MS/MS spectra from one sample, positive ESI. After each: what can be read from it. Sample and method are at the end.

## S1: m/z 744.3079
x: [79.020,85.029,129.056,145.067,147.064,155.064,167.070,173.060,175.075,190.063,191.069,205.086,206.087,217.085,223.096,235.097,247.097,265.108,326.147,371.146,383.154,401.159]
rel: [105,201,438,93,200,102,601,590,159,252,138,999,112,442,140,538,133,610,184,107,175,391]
assignment: [null,"C4H5O2+","C6H9O3+",null,"C6H11O4+",null,"C9H11O3+","C11H9O2+","C11H11O2+",null,"C11H11O3+","C12H13O3+",null,"C13H13O3+","C12H15O4+","C13H15O4+","C14H15O4+","C14H17O5+","C12H24NO9+",null,"C15H27O11+","C22H25O7+"]
ID: Ion C34H50NO17+, likely [M+NH4]+ of C34H46O17; structure open. (p = 0.97). Retention 2.2 min.

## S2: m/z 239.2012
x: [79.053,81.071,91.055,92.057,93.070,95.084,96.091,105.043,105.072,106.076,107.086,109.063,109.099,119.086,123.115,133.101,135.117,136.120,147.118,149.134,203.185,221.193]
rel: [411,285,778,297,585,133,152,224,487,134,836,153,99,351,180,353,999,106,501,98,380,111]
assignment: ["C6H7+","C6H9+","C7H7+",null,"C7H9+","C7H11+",null,null,null,null,"C8H11+","C7H9O+",null,"C9H11+","C9H15+",null,"C10H15+",null,null,"C11H17+ (C4H10O2 lost)",null,null]
ID: Composition C15H27O2+; not identified further. (p = 1.00). Retention 2.4 min.

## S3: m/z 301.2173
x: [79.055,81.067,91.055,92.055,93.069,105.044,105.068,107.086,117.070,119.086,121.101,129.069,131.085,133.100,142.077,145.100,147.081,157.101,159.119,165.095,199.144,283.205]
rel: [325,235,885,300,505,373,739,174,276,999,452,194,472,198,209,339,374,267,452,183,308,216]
assignment: ["C6H7+",null,"C7H7+",null,"C7H9+",null,"C8H9+","C8H11+","C9H9+","C9H11+","C9H13+","C10H9+","C10H11+","C10H13+",null,"C11H13+","C10H11O+","C12H13+",null,null,null,"C20H27O+ (H2O lost)"]
ID: Composition C20H29O2+; not identified further. (p = 1.00). Retention 3.2 min.

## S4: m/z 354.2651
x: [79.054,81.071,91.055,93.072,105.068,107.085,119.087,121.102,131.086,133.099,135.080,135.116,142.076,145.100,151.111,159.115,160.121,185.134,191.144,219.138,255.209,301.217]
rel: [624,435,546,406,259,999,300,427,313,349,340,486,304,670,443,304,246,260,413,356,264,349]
assignment: ["C6H7+","C6H9+","C7H7+","C7H9+","C8H9+","C8H11+","C9H11+","C9H13+","C10H11+",null,"C9H11O+","C10H15+",null,"C11H13+","C10H15O+","C12H15+",null,"C14H17+","C13H19O+",null,"C19H27+ (CH9NO4 lost)","C20H29O2+ (2 H2O + NH3 lost)"]
ID: Ion C20H36NO4+, likely [M+NH4]+ of C20H32O4; structure open. (p = 0.97). Retention 3.3 min.

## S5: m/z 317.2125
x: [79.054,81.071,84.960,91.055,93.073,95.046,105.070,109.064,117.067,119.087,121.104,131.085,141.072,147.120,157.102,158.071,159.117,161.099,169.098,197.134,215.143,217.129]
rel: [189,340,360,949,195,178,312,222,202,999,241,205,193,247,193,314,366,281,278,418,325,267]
assignment: ["C6H7+","C6H9+",null,"C7H7+",null,null,"C8H9+","C7H9O+",null,"C9H11+",null,"C10H11+",null,null,"C12H13+",null,"C12H15+",null,null,"C15H17+","C15H19O+",null]
ID: Composition C20H29O3+; not identified further. (p = 0.96). Retention 3.4 min.

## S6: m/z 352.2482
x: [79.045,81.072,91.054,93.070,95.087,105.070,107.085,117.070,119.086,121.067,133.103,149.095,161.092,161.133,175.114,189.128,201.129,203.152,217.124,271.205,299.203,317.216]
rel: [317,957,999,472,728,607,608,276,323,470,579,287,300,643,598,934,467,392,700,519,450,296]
assignment: [null,"C6H9+","C7H7+","C7H9+","C7H11+","C8H9+","C8H11+","C9H9+","C9H11+","C8H9O+","C10H13+","C10H13O+",null,"C12H17+",null,"C13H17O+",null,null,null,"C19H27O+ (CH7NO3 lost)","C20H27O2+ (2 H2O + NH3 lost)",null]
ID: Composition C20H34NO4+; not identified further. (p = 0.91). Retention 3.4 min.

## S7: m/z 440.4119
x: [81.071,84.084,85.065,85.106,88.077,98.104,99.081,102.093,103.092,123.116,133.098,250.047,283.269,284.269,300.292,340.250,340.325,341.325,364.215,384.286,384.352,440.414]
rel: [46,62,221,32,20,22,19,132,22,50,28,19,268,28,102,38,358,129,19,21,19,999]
assignment: ["C6H9+",null,"C5H9O+",null,"C4H10NO+",null,"C6H11O+",null,null,"C9H15+",null,null,null,null,"C18H38NO2+",null,"C21H42NO2+",null,null,null,null,"C27H54NO3+ precursor"]
ID: Ion C27H54NO3+, likely [M+H]+ of C27H53NO3; structure open. (p = 0.91). Retention 4.1 min.
Structure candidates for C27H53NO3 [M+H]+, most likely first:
  CCCCCCCCCCCCCCCC(=O)OCCN1C(C)(C)CC(O)CC1(C)C (in silico), p=20%
  other, p=80%

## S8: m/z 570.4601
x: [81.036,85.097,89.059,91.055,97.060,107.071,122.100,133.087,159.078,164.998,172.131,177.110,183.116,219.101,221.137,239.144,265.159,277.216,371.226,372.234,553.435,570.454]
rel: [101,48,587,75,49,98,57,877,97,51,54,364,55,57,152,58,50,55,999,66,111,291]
assignment: [null,null,"C4H9O2+","C7H7+",null,"C4H11O3+",null,"C6H13O3+",null,null,"C9H18NO2+",null,"C14H15+","C13H15O3+","C10H21O5+","C17H19O+",null,"C18H29O2+","C16H35O9+",null,"C29H61O9+ (NH3 lost)","C29H64NO9+ precursor"]
ID: Ion C29H64NO9+, likely [M+NH4]+ of C29H60O9; structure open. (p = 0.90). Retention 4.4 min.
Structure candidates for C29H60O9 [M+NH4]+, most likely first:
  CCCCCCCCCCCC(C)OCCOCCOCCOCCOCCOCCOCCOCCO, p=23%
  CCCCCCCCCCCCCOCCOCCOCCOCCOCCOCCOCCOCCO, p=6%
  CCCCCCC(CCCCCC)OCCOCCOCCOCCOCCOCCOCCOCCO (in silico), p=3%
  other, p=68%

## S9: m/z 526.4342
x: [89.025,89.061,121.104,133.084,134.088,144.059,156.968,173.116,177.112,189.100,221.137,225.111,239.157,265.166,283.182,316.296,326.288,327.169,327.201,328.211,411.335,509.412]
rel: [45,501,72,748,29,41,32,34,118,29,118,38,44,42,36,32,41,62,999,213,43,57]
assignment: ["C3H5O3+",null,null,null,null,null,null,null,null,null,null,null,null,"C12H25O6+",null,null,null,null,"C14H31O8+",null,null,null]
ID: Ion C27H60NO8+, likely [M+NH4]+ of C27H56O8; structure open. (p = 0.94). Retention 4.4 min.
Structure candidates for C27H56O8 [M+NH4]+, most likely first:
  CCCCCCCCCCCCCOCCOCCOCCOCCOCCOCCOCCO, p=19%
  CCCCCCCCCCCC(C)OCCOCCOCCOCCOCCOCCOCCO (in silico), p=10%
  other, p=71%

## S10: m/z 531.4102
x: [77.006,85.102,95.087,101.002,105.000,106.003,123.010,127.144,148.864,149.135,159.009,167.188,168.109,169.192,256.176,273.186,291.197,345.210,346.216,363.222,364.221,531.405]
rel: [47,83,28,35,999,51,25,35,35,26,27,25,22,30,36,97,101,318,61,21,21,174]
assignment: ["C2H5OS+","C6H13+",null,null,"C3H5O2S+",null,null,null,null,null,null,null,null,null,null,null,null,"C18H33O4S+",null,null,null,"C30H59O5S+ precursor"]
ID: CCCCCCCCCCCCOC(=O)CCSCCC(=O)OCCCCCCC(O)CCCCC or a close isomer (C30H58O5S, [M+H]+). (p = 0.93). Retention 5.8 min.
Structure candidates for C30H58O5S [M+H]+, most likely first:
  Didodecyl 3,3'-sulphinylbispropionate, CCCCCCCCCCCCOC(=O)CC[S+]([O-])CCC(=O)OCCCCCCCCCCCC, p=21%
  CCCCCCCCCCCCOC(=O)CCSCCC(=O)OCCCCCCC(O)CCCCC, p=12%
  other, p=67%

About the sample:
Instrument: Maxis II HD Bruker q-TOF
Study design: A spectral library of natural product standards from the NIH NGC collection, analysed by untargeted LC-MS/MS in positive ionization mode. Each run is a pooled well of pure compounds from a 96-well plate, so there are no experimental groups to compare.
Material: 5-(4-methyl-5-oxo-2H-furan-3-yl)pentanoic acid
Run type: standard
Data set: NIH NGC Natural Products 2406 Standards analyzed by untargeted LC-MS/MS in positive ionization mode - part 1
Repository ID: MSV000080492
